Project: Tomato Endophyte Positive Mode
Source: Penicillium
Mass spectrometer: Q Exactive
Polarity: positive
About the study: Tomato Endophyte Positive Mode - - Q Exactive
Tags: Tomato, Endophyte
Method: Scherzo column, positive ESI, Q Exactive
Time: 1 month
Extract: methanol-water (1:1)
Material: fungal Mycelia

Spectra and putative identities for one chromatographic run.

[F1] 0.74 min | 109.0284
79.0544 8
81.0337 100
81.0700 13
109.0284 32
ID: Composition C6H5O2+; not identified further.
Possible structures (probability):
  1,4-benzoquinone, O=C1C=CC(=O)C=C1 as [M+H]+ 0.23
  1,2-Benzoquinone, O=C1C=CC=CC1=O as [M+H]+ 0.15
  5-Hydroxymethyl-2-furancarboxaldehyde, O=Cc1ccc(CO)o1 as [M+H-H2O]+ 0.14
  Pyrogallol, Oc1cccc(O)c1O as [M+H-H2O]+ 0.04
  Hydroxyquinol, Oc1ccc(O)c(O)c1 as [M+H-H2O]+ 0.03
  none of these 0.41
Peak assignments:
  m/z 109.0284 precursor
  m/z 81.0337 C5H5O+ loss of CO

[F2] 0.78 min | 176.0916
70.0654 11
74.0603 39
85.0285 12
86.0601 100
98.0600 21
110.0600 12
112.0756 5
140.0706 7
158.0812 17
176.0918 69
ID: Composition C7H14NO4+; not identified further. Likely class: Organooxygen compounds.
Peak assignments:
  m/z 176.0918 precursor
  m/z 158.0812 C7H12NO3+ loss of H2O
  m/z 140.0706 C7H10NO2+ loss of 2 H2O
  m/z 112.0756 C6H10NO+ loss of CH2O2 + H2O
  m/z 110.0600 C6H8NO+ loss of CH6O3
  m/z 98.0600 C5H8NO+ loss of C2H6O3
  m/z 86.0601 C4H8NO+ loss of C3H6O3
  m/z 85.0285 C4H5O2+ loss of C3H9NO2
  m/z 74.0603 C3H8NO+ loss of C4H6O3
  m/z 70.0654 C4H8N+ loss of C3H6O4

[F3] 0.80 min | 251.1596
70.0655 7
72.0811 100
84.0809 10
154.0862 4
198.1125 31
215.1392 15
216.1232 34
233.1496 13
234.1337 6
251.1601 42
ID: Ion C10H23N2O5+, likely [M+H]+ of C10H22N2O5; structure open. Likely class: Organooxygen compounds.
Possible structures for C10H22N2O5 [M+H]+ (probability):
  NCCCCNCC(=O)C(O)C(O)C(O)CO (in silico) 0.05
  NCCCCNC1C(O)OC(CO)C(O)C1O (in silico) 0.04
  NCCCCNCC1(O)OC(CO)C(O)C1O (in silico) 0.04
  NCCCCNC(C=O)C(O)C(O)C(O)CO (in silico) 0.03
  none of these 0.84
Peak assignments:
  m/z 251.1601 precursor
  m/z 234.1337 C10H20NO5+ loss of NH3
  m/z 233.1496 C10H21N2O4+ loss of H2O
  m/z 216.1232 C10H18NO4+ loss of H2O + NH3
  m/z 215.1392 C10H19N2O3+ loss of 2 H2O
  m/z 198.1125 C10H16NO3+ loss of 2 H2O + NH3
  m/z 154.0862 C8H12NO2+ loss of C2H11NO3
  m/z 84.0809 C5H10N+ loss of C5H13NO5
  m/z 72.0811 C4H10N+ loss of C6H13NO5
  m/z 70.0655 C4H8N+ loss of C6H15NO5

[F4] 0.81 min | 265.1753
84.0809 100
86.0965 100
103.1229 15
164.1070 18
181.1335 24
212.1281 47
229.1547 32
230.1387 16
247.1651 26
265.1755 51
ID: Ion C11H25N2O5+, likely [M+H]+ of C11H24N2O5; structure open. Likely class: Organooxygen compounds.
Possible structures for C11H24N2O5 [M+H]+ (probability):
  NCCCCCNCC(=O)C(O)C(O)C(O)CO (in silico) 0.11
  NCCCCCNC(C=O)C(O)C(O)C(O)CO (in silico) 0.03
  none of these 0.86
Peak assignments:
  m/z 265.1755 precursor
  m/z 247.1651 C11H23N2O4+ loss of H2O
  m/z 230.1387 C11H20NO4+ loss of H2O + NH3
  m/z 229.1547 C11H21N2O3+ loss of 2 H2O
  m/z 212.1281 C11H18NO3+ loss of 2 H2O + NH3
  m/z 181.1335 C10H17N2O+ loss of CH8O4
  m/z 164.1070 C10H14NO+ loss of CH11NO4
  m/z 103.1229 C5H15N2+ loss of C6H10O5
  m/z 86.0965 C5H12N+ loss of C6H13NO5
  m/z 84.0809 C5H10N+ loss of C6H15NO5

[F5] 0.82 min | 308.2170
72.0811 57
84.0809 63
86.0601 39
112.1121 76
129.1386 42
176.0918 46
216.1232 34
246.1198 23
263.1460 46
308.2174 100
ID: Ion C13H30N3O5+, likely [M+H]+ of C13H29N3O5; structure open. Likely class: Organooxygen compounds.
Peak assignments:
  m/z 308.2174 precursor
  m/z 216.1232 C10H18NO4+ loss of C3H12N2O
  m/z 176.0918 C7H14NO4+ loss of C6H16N2O
  m/z 129.1386 C7H17N2+ loss of C6H13NO5
  m/z 112.1121 C7H14N+ loss of C6H16N2O5
  m/z 86.0601 C4H8NO+
  m/z 84.0809 C5H10N+
  m/z 72.0811 C4H10N+

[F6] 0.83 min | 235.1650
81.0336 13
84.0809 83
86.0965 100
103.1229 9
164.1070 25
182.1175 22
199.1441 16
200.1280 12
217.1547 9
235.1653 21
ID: Ion C10H23N2O4+, likely [M+H]+ of C10H22N2O4; structure open. Likely class: Organooxygen compounds.
Possible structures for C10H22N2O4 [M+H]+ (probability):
  1-(5-aminopentylamino)-3,4,5-trihydroxypentan-2-one, NCCCCCNCC(=O)C(O)C(O)CO 0.39
  NCCCCCNCC1OC(O)C(O)C1O (in silico) 0.03
  none of these 0.58
Peak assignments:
  m/z 235.1653 precursor
  m/z 217.1547 C10H21N2O3+ loss of H2O
  m/z 200.1280 C10H18NO3+ loss of H2O + NH3
  m/z 199.1441 C10H19N2O2+ loss of 2 H2O
  m/z 182.1175 C10H16NO2+ loss of 2 H2O + NH3
  m/z 164.1070 C10H14NO+ loss of H9NO3
  m/z 103.1229 C5H15N2+ loss of C5H8O4
  m/z 86.0965 C5H12N+ loss of C5H11NO4
  m/z 84.0809 C5H10N+ loss of C5H13NO4
  m/z 81.0336 C5H5O+ loss of C5H18N2O3

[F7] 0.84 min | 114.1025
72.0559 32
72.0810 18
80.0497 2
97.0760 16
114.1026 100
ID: Composition C5H12N3+; not identified further. Likely class: Organonitrogen compounds.
Peak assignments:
  m/z 114.1026 precursor
  m/z 97.0760 C5H9N2+ loss of NH3
  m/z 72.0810 C4H10N+ loss of CH2N2

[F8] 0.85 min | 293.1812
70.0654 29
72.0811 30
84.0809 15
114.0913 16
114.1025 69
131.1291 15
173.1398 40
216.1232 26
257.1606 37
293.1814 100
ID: Ion C11H25N4O5+, likely [M+H]+ of C11H24N4O5; structure open. Likely class: Organooxygen compounds.
Possible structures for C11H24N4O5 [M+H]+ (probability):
  NC(N)=NCCCCNCC(=O)C(O)C(O)C(O)CO (in silico) 0.10
  NC(N)=NCCCCNC(C=O)C(O)C(O)C(O)CO (in silico) 0.05
  NC(N)=NCCCCNCC1(O)OCC(O)C(O)C1O (in silico) 0.03
  none of these 0.82
Peak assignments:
  m/z 293.1814 precursor
  m/z 257.1606 C11H21N4O3+ loss of 2 H2O
  m/z 216.1232 C10H18NO4+ loss of CH7N3O
  m/z 173.1398 C7H17N4O+ loss of C4H8O4
  m/z 131.1291 C5H15N4+ loss of C6H10O5
  m/z 114.1025 C5H12N3+ loss of C6H13NO5
  m/z 114.0913 C6H12NO+ loss of C5H13N3O4
  m/z 84.0809 C5H10N+
  m/z 72.0811 C4H10N+
  m/z 70.0654 C4H8N+

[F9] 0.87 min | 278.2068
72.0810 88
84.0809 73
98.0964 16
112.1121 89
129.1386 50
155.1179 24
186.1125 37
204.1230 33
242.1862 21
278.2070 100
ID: Ion C12H28N3O4+, likely [M+H]+ of C12H27N3O4; structure open.
Peak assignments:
  m/z 278.2070 precursor
  m/z 242.1862 C12H24N3O2+ loss of 2 H2O
  m/z 204.1230 C9H18NO4+ loss of C3H10N2
  m/z 186.1125 C9H16NO3+ loss of C3H12N2O
  m/z 129.1386 C7H17N2+ loss of C5H11NO4
  m/z 112.1121 C7H14N+ loss of C5H14N2O4
  m/z 98.0964 C6H12N+ loss of C6H16N2O4
  m/z 84.0809 C5H10N+ loss of C7H18N2O4
  m/z 72.0810 C4H10N+

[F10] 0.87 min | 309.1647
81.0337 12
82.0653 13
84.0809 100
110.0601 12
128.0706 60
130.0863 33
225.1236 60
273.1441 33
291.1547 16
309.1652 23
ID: Level 2: fructosyl-lysine | C12H24N2O7 | [M+H]+ | NC(CCCCNCC(=O)C(O)C(O)C(O)CO)C(=O)O Isomers are not excluded. Belongs to Organic acids and derivatives > Carboxylic acids and derivatives.
Peak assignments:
  m/z 309.1652 precursor
  m/z 291.1547 C12H23N2O6+ loss of H2O
  m/z 273.1441 C12H21N2O5+ loss of 2 H2O
  m/z 225.1236 C11H17N2O3+ loss of CH8O4
  m/z 130.0863 C6H12NO2+ (piece *CCCCC(N)C(=O)O)
  m/z 128.0706 C6H10NO2+ loss of C6H15NO5
  m/z 110.0601 C6H8NO+ loss of C6H17NO6
  m/z 84.0809 C5H10N+
  m/z 82.0653 C5H8N+
  m/z 81.0337 C5H5O+

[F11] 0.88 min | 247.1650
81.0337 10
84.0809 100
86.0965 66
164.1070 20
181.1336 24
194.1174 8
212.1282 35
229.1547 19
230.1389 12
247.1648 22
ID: Composition C11H23N2O4+; not identified further.
Peak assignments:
  m/z 247.1648 precursor
  m/z 230.1389 C11H20NO4+ loss of NH3
  m/z 229.1547 C11H21N2O3+ loss of H2O
  m/z 212.1282 C11H18NO3+ loss of H2O + NH3
  m/z 194.1174 C11H16NO2+ loss of 2 H2O + NH3
  m/z 181.1336 C10H17N2O+ loss of CH6O3
  m/z 164.1070 C10H14NO+ loss of CH9NO3
  m/z 86.0965 C5H12N+ loss of C6H11NO4
  m/z 84.0809 C5H10N+ loss of C6H13NO4
  m/z 81.0337 C5H5O+ loss of C6H18N2O3

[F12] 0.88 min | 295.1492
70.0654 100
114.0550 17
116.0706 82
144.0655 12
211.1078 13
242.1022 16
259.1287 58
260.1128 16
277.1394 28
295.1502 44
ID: Ion C11H23N2O7+, likely [M+H]+ of C11H22N2O7; structure open. Likely class: Carboxylic acids and derivatives.
Possible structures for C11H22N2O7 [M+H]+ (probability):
  NCCCC(NCC(=O)C(O)C(O)C(O)CO)C(=O)O 0.15
  NC(CCCNCC(=O)C(O)C(O)C(O)CO)C(=O)O (in silico) 0.12
  NC(CCCNCC1(O)OCC(O)C(O)C1O)C(=O)O 0.04
  none of these 0.69
Peak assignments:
  m/z 295.1502 precursor
  m/z 277.1394 C11H21N2O6+ loss of H2O
  m/z 260.1128 C11H18NO6+ loss of H2O + NH3
  m/z 259.1287 C11H19N2O5+ loss of 2 H2O
  m/z 242.1022 C11H16NO5+ loss of 2 H2O + NH3
  m/z 211.1078 C10H15N2O3+ loss of CH8O4
  m/z 144.0655 C6H10NO3+ loss of C5H13NO4
  m/z 116.0706 C5H10NO2+ loss of C6H13NO5
  m/z 114.0550 C5H8NO2+ loss of C6H15NO5
  m/z 70.0654 C4H8N+

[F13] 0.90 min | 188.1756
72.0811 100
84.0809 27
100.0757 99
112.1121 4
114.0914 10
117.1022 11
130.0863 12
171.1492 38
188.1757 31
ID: [M+H]+ of N1-Acetylspermidine (C9H21N3O); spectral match. CC(=O)NCCCNCCCCN. Belongs to Carboximidic acids and derivatives.
Peak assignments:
  m/z 188.1757 precursor
  m/z 171.1492 C9H19N2O+ loss of NH3
  m/z 117.1022 C5H13N2O+ (piece *NCCCNC(C)=O)
  m/z 114.0914 C6H12NO+ loss of C3H10N2
  m/z 112.1121 C7H14N+ loss of C2H8N2O
  m/z 100.0757 C5H10NO+ (piece *CCCNC(C)=O)
  m/z 84.0809 C5H10N+ loss of C4H12N2O
  m/z 72.0811 C4H10N+ (piece *CCCCN)

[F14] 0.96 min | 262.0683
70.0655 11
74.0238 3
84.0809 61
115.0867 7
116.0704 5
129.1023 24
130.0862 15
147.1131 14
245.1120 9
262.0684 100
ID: Ion C8H17KNO6+, likely [M+K]+ of C8H17NO6; structure open. Likely class: Organooxygen compounds. This ion alone may not settle the call.
Peak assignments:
  m/z 262.0684 precursor
  m/z 130.0862 C6H12NO2+ loss of C2H5KO4
  m/z 116.0704 C5H10NO2+ loss of C3H7KO4
  m/z 84.0809 C5H10N+ loss of C3H7KO6
  m/z 74.0238 C2H4NO2+ loss of C6H13KO4
  m/z 70.0655 C4H8N+ loss of C4H9KO6

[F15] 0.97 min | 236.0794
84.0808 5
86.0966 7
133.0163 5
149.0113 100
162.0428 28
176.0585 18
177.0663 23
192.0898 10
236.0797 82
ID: Composition C9H15KN3O2+; not identified further. This ion alone may not settle the call.
Peak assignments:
  m/z 236.0797 precursor
  m/z 192.0898 C8H15KN3+ loss of CO2
  m/z 176.0585 C7H11KN3+ loss of C2H4O2
  m/z 162.0428 C6H9KN3+ loss of C3H6O2
  m/z 149.0113 C5H6KN2O+ loss of C4H9NO
  m/z 133.0163 C5H6KN2+ loss of C4H9NO2
  m/z 86.0966 C5H12N+ loss of C4H3KN2O2
  m/z 84.0808 C5H10N+ loss of C4H5KN2O2

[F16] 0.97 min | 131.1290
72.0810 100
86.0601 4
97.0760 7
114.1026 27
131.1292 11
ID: Composition C5H15N4+; not identified further. Likely class: Organonitrogen compounds.
Peak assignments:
  m/z 131.1292 precursor
  m/z 114.1026 C5H12N3+ loss of NH3
  m/z 72.0810 C4H10N+ loss of CH5N3

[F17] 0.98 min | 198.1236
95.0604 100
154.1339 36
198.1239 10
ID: Composition C9H16N3O2+; not identified further.
Possible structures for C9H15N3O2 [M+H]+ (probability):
  Hercynine, C[N+](C)(C)C(Cc1cnc[nH]1)C(=O)[O-] 0.33
  none of these 0.67
Peak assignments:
  m/z 198.1239 precursor
  m/z 154.1339 C8H16N3+ loss of CO2
  m/z 95.0604 C5H7N2+ loss of C4H9NO2

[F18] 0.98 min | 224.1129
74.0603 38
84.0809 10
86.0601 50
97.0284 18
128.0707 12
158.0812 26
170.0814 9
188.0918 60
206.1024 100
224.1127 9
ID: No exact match. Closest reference: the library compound, CC(NC(C=O)C(O)C(O)C(O)CO)C(O)O ([M+H]+ 254.1234), shifted by -30.0106 (-CH2O). Likely C8H17NO6, observed as [M+H]+. The scaffold is a hypothesis.
Peak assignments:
  m/z 224.1127 precursor
  m/z 206.1024 C8H16NO5+ loss of H2O
  m/z 188.0918 C8H14NO4+ loss of 2 H2O
  m/z 170.0814 C8H12NO3+ loss of 3 H2O
  m/z 158.0812 C7H12NO3+ loss of CH6O3
  m/z 128.0707 C6H10NO2+ loss of C2H8O4
  m/z 97.0284 C5H5O2+ loss of C3H13NO4
  m/z 86.0601 C4H8NO+ loss of C4H10O5
  m/z 74.0603 C3H8NO+ loss of C5H10O5

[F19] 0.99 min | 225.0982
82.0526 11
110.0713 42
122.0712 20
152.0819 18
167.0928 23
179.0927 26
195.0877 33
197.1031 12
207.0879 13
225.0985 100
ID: Composition C9H13N4O3+; not identified further. Likely class: Carboxylic acids and derivatives.
Peak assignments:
  m/z 225.0985 precursor
  m/z 207.0879 C9H11N4O2+ loss of H2O
  m/z 197.1031 C8H13N4O2+ loss of CO
  m/z 195.0877 C8H11N4O2+ loss of CH2O
  m/z 179.0927 C8H11N4O+ loss of CH2O2
  m/z 167.0928 C7H11N4O+ loss of C2H2O2
  m/z 152.0819 C7H10N3O+ loss of C2H3NO2
  m/z 122.0712 C6H8N3+ loss of C3H5NO3
  m/z 110.0713 C5H8N3+ loss of C4H5NO3

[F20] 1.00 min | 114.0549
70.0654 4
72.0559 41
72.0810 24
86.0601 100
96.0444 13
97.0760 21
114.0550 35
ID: Composition C5H8NO2+; not identified further. May be an in-source fragment.
Peak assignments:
  m/z 114.0550 precursor
  m/z 96.0444 C5H6NO+ loss of H2O
  m/z 86.0601 C4H8NO+ loss of CO
  m/z 70.0654 C4H8N+ loss of CO2

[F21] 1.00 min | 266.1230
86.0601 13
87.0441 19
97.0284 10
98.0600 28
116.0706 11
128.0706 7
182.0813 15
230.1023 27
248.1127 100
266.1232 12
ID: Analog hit: a known compound | O=CC(NCC(O)CO)C(O)C(O)C(O)CO | [M+H]+ | delta +12.0000 | +C. So [M+H]+ of C10H19NO7. The scaffold is a hypothesis.
Peak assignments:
  m/z 266.1232 precursor
  m/z 248.1127 C10H18NO6+ loss of H2O
  m/z 230.1023 C10H16NO5+ loss of 2 H2O
  m/z 182.0813 C9H12NO3+ loss of CH8O4
  m/z 128.0706 C6H10NO2+ loss of C4H10O5
  m/z 116.0706 C5H10NO2+ loss of C5H10O5
  m/z 98.0600 C5H8NO+ loss of C5H12O6
  m/z 97.0284 C5H5O2+ loss of C5H15NO5
  m/z 86.0601 C4H8NO+ loss of C6H12O6

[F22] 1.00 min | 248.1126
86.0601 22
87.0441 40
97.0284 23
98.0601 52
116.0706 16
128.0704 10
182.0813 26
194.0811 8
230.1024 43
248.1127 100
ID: Composition C10H18NO6+; not identified further. Likely class: Carboxylic acids and derivatives.
Peak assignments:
  m/z 248.1127 precursor
  m/z 230.1024 C10H16NO5+ loss of H2O
  m/z 194.0811 C10H12NO3+ loss of 3 H2O
  m/z 182.0813 C9H12NO3+ loss of CH6O3
  m/z 128.0704 C6H10NO2+ loss of C4H8O4
  m/z 116.0706 C5H10NO2+ loss of C5H8O4
  m/z 98.0601 C5H8NO+ loss of C5H10O5
  m/z 97.0284 C5H5O2+ loss of C5H13NO4
  m/z 87.0441 C4H7O2+ loss of C6H11NO4
  m/z 86.0601 C4H8NO+ loss of C6H10O5

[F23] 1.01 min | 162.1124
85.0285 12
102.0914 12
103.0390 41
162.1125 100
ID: Composition C7H16NO3+; not identified further.
Peak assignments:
  m/z 162.1125 precursor
  m/z 103.0390 C4H7O3+ loss of C3H9N
  m/z 102.0914 C5H12NO+ loss of C2H4O2
  m/z 85.0285 C4H5O2+ loss of C3H11NO

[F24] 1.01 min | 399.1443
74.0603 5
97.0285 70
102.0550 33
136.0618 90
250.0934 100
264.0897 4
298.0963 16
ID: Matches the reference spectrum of S-adenosyl-L-methionine. Formula C15H22N6O5S, ion [M+H]+, structure C[S+](CCC(N)C(=O)[O-])CC1OC(n2cnc3c(N)ncnc32)C(O)C1O. Compound class: Nucleosides, nucleotides, and analogues / 5-deoxyribonucleosides.
Peak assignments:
  m/z 298.0963 C11H16N5O3S+ loss of C4H7NO2
  m/z 250.0934 C10H12N5O3+ (piece *CC1OC(n2cnc3c(N)ncnc32)C(O)C1O)
  m/z 136.0618 C5H6N5+ protonated adenine
  m/z 102.0550 C4H8NO2+
  m/z 97.0285 C5H5O2+

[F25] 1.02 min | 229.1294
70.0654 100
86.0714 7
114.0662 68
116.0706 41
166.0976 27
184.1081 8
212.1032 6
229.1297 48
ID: N(delta)-(5-Methyl-4-oxo-2-imidazolin-2-yl)ornithine, C9H16N4O3, [M+H]+, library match (level 2). SMILES N1C(=O)C(C)N=C1NCCCC(N)C(=O)O The spectrum does not separate it from Cc1[nH]c(NCCCC(N)C(=O)O)nc1O. Belongs to Carboxylic acids and derivatives.
Peak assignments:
  m/z 229.1297 precursor
  m/z 212.1032 C9H14N3O3+ loss of NH3
  m/z 184.1081 C8H14N3O2+ loss of CH3NO
  m/z 166.0976 C8H12N3O+ loss of CH5NO2
  m/z 116.0706 C5H10NO2+ loss of C4H7N3O
  m/z 114.0662 C4H8N3O+ loss of C5H9NO2
  m/z 86.0714 C3H8N3+ loss of C6H9NO3
  m/z 70.0654 C4H8N+ loss of C5H9N3O3

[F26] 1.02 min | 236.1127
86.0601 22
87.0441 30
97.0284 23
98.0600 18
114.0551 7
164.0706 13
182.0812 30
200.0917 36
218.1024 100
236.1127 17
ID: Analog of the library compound (CC(CO)NC(C=O)C(O)C(O)C(O)CO); mass difference -2.0157, -H2. Ion C9H18NO6+, neutral C9H17NO6. Treat the relationship as a lead only.
Peak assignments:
  m/z 236.1127 precursor
  m/z 218.1024 C9H16NO5+ loss of H2O
  m/z 200.0917 C9H14NO4+ loss of 2 H2O
  m/z 182.0812 C9H12NO3+ loss of 3 H2O
  m/z 164.0706 C9H10NO2+ loss of H8O4
  m/z 114.0551 C5H8NO2+ loss of C4H10O4
  m/z 98.0600 C5H8NO+ loss of C4H10O5
  m/z 97.0284 C5H5O2+ loss of C4H13NO4
  m/z 86.0601 C4H8NO+ loss of C5H10O5

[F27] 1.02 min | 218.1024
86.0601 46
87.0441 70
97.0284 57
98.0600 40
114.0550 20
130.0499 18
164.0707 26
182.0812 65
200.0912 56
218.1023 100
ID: Composition C9H16NO5+; not identified further. Co-elutes with F26, which gives this ion as a fragment: possibly formed in the source.
Peak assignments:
  m/z 218.1023 precursor
  m/z 200.0912 C9H14NO4+ loss of H2O
  m/z 182.0812 C9H12NO3+ loss of 2 H2O
  m/z 164.0707 C9H10NO2+ loss of 3 H2O
  m/z 130.0499 C5H8NO3+ loss of C4H8O2
  m/z 114.0550 C5H8NO2+ loss of C4H8O3
  m/z 98.0600 C5H8NO+ loss of C4H8O4
  m/z 97.0284 C5H5O2+ loss of C4H11NO3
  m/z 87.0441 C4H7O2+ loss of C5H9NO3
  m/z 86.0601 C4H8NO+ loss of C5H8O4

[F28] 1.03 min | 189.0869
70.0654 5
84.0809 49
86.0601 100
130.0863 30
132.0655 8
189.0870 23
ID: Composition C7H13N2O4+; not identified further. Likely class: Carboxylic acids and derivatives.
Peak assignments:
  m/z 189.0870 precursor
  m/z 132.0655 C5H10NO3+ loss of C2H3NO
  m/z 130.0863 C6H12NO2+ loss of CHNO2
  m/z 86.0601 C4H8NO+ loss of C3H5NO3
  m/z 84.0809 C5H10N+ loss of C2H3NO4
  m/z 70.0654 C4H8N+ loss of C3H5NO4

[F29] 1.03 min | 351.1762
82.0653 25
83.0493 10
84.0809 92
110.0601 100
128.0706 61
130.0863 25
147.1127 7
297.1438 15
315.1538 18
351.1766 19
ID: Ion C14H27N2O8+, likely [M+H]+ of C14H26N2O8; structure open.
Peak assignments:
  m/z 351.1766 precursor
  m/z 315.1538 C14H23N2O6+ loss of 2 H2O
  m/z 297.1438 C14H21N2O5+ loss of 3 H2O
  m/z 147.1127 C6H15N2O2+
  m/z 130.0863 C6H12NO2+
  m/z 128.0706 C6H10NO2+
  m/z 110.0601 C6H8NO+
  m/z 84.0809 C5H10N+
  m/z 83.0493 C5H7O+
  m/z 82.0653 C5H8N+

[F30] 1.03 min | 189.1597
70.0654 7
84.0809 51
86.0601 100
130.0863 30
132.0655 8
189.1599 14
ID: Composition C9H21N2O2+; not identified further.
Peak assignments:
  m/z 189.1599 precursor
  m/z 130.0863 C6H12NO2+ loss of C3H9N
  m/z 86.0601 C4H8NO+ loss of C5H13NO
  m/z 84.0809 C5H10N+ loss of C4H11NO2
  m/z 70.0654 C4H8N+ loss of C5H13NO2

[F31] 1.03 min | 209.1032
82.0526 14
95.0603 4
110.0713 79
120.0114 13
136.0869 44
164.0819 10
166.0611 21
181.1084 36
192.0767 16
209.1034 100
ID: Composition C9H13N4O2+; not identified further. Likely class: Carboxylic acids and derivatives.
Peak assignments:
  m/z 209.1034 precursor
  m/z 192.0767 C9H10N3O2+ loss of NH3
  m/z 181.1084 C8H13N4O+ loss of CO
  m/z 166.0611 C7H8N3O2+ loss of C2H5N
  m/z 164.0819 C8H10N3O+ loss of CH3NO
  m/z 136.0869 C7H10N3+ loss of C2H3NO2
  m/z 110.0713 C5H8N3+ loss of C4H5NO2
  m/z 95.0603 C5H7N2+ loss of C4H6N2O2

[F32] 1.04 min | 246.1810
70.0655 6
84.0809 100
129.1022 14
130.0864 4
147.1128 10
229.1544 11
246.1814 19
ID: Ion C11H24N3O3+, likely [M+H]+ of C11H23N3O3; structure open. Likely class: Carboxylic acids and derivatives.
Possible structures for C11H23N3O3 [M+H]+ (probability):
  Lysylvaline, CC(C)C(NC(=O)C(N)CCCCN)C(=O)O 0.30
  Valyllysine, CC(C)C(N)C(=O)NC(CCCCN)C(=O)O 0.05
  none of these 0.65
Peak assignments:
  m/z 246.1814 precursor
  m/z 229.1544 C11H21N2O3+ loss of NH3
  m/z 147.1128 C6H15N2O2+ loss of C5H9NO
  m/z 130.0864 C6H12NO2+ loss of C5H12N2O
  m/z 129.1022 C6H13N2O+ loss of C5H11NO2
  m/z 84.0809 C5H10N+ loss of C6H14N2O3
  m/z 70.0655 C4H8N+ loss of C7H16N2O3

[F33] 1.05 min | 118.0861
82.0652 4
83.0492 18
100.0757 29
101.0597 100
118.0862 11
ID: Composition C5H12NO2+; not identified further.
Peak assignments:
  m/z 118.0862 precursor
  m/z 101.0597 C5H9O2+ loss of NH3
  m/z 100.0757 C5H10NO+ loss of H2O
  m/z 83.0492 C5H7O+ loss of H2O + NH3
  m/z 82.0652 C5H8N+ loss of 2 H2O

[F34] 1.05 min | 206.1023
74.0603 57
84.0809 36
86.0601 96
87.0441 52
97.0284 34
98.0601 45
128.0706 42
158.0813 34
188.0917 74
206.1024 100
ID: Composition C8H16NO5+; not identified further.
Peak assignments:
  m/z 206.1024 precursor
  m/z 188.0917 C8H14NO4+ loss of H2O
  m/z 158.0813 C7H12NO3+ loss of CH4O2
  m/z 128.0706 C6H10NO2+ loss of C2H6O3
  m/z 98.0601 C5H8NO+ loss of C3H8O4
  m/z 97.0284 C5H5O2+ loss of C3H11NO3
  m/z 87.0441 C4H7O2+ loss of C4H9NO3
  m/z 86.0601 C4H8NO+ loss of C4H8O4
  m/z 84.0809 C5H10N+ loss of C3H6O5
  m/z 74.0603 C3H8NO+ loss of C5H8O4

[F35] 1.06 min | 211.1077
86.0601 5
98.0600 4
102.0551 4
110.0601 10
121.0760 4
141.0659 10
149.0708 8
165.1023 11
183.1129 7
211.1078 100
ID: Composition C10H15N2O3+; not identified further.
Peak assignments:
  m/z 211.1078 precursor
  m/z 183.1129 C9H15N2O2+ loss of CO
  m/z 165.1023 C9H13N2O+ loss of CH2O2
  m/z 149.0708 C8H9N2O+ loss of C2H6O2
  m/z 141.0659 C6H9N2O2+ loss of C4H6O
  m/z 121.0760 C7H9N2+ loss of C3H6O3
  m/z 110.0601 C6H8NO+ loss of C4H7NO2
  m/z 102.0551 C4H8NO2+ loss of C6H7NO
  m/z 98.0600 C5H8NO+ loss of C5H7NO2
  m/z 86.0601 C4H8NO+ loss of C6H7NO2

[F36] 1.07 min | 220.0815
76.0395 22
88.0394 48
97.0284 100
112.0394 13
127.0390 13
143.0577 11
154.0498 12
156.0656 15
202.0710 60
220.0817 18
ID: Composition C8H14NO6+; not identified further. Likely class: Carboxylic acids and derivatives.
Peak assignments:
  m/z 220.0817 precursor
  m/z 202.0710 C8H12NO5+ loss of H2O
  m/z 156.0656 C7H10NO3+ loss of CH2O2 + H2O
  m/z 154.0498 C7H8NO3+ loss of CH6O3
  m/z 127.0390 C6H7O3+ loss of C2H7NO3
  m/z 112.0394 C5H6NO2+ loss of C3H8O4
  m/z 97.0284 C5H5O2+ loss of C3H9NO4
  m/z 88.0394 C3H6NO2+ loss of C5H8O4
  m/z 76.0395 C2H6NO2+ loss of C6H8O4

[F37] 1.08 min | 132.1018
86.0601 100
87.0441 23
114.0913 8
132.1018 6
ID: Ion C6H14NO2+, likely [M+H]+ of C6H13NO2; structure open.
Possible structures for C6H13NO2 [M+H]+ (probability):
  4-(ethylamino)butanoic acid, CCNCCCC(=O)O 0.06
  2-(ethylamino)-2-methylpropanoic acid, CCNC(C)(C)C(=O)O 0.04
  none of these 0.90
Peak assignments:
  m/z 132.1018 precursor
  m/z 114.0913 C6H12NO+ loss of H2O
  m/z 87.0441 C4H7O2+ loss of C2H7N
  m/z 86.0601 C4H8NO+ loss of C2H6O

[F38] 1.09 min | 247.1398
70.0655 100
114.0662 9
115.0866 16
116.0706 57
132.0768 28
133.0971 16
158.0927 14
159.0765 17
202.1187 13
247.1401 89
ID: Level 3: related to the [M+H]+ ion of Targinine, CN=C(N)NCCCC(N)C(=O)O, with +C2H2O2 (+58.0055 Da). So [M+H]+ of C9H18N4O4. The scaffold is a hypothesis.
Peak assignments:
  m/z 247.1401 precursor
  m/z 202.1187 C8H16N3O3+ loss of CH3NO
  m/z 158.0927 C6H12N3O2+ loss of C3H7NO2
  m/z 133.0971 C5H13N2O2+ loss of C4H6N2O2
  m/z 132.0768 C4H10N3O2+ loss of C5H9NO2
  m/z 116.0706 C5H10NO2+ loss of C4H9N3O2
  m/z 115.0866 C5H11N2O+ loss of C4H8N2O3
  m/z 70.0655 C4H8N+ loss of C5H11N3O4
